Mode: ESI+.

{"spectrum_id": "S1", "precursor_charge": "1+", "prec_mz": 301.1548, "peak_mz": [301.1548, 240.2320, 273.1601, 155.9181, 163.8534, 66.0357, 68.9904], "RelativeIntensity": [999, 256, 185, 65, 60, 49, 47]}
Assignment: Unknown. Eluted at 9.0 min.

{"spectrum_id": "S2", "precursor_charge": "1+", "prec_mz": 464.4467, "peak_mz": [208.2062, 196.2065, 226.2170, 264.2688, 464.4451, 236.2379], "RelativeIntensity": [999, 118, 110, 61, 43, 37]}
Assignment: The ion is C30H58NO2+. Class: Sphingolipids. (p = 1.00). Eluted at 9.5 min.
Assigned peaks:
- 196.2065 C13H26N+
- 208.2062 C14H26N+
- 226.2170 C14H28NO+
- 264.2688 C18H34N+
- 464.4451 precursor

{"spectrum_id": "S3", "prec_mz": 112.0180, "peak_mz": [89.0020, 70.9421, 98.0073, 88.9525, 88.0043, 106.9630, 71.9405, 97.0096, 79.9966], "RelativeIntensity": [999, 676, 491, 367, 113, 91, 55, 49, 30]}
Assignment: No confident match or formula. Eluted at 11.9 min.

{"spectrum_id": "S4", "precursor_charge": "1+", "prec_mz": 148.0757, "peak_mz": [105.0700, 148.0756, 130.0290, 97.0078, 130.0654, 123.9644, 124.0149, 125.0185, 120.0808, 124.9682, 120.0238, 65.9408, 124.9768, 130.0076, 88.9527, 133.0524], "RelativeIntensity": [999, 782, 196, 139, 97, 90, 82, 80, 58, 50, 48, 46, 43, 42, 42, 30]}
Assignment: The ion is C9H10NO+. Class: Benzene and substituted derivatives. (p = 0.99). Eluted at 12.2 min.
Assigned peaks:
- 105.0700 C8H9+ (HNCO lost)
- 120.0808 C8H10N+ (CO lost)
- 130.0654 C9H8N+ (H2O lost)
- 148.0756 precursor

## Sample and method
Source given for the study: environmental samples
MS platform: Q Exactive
Preparation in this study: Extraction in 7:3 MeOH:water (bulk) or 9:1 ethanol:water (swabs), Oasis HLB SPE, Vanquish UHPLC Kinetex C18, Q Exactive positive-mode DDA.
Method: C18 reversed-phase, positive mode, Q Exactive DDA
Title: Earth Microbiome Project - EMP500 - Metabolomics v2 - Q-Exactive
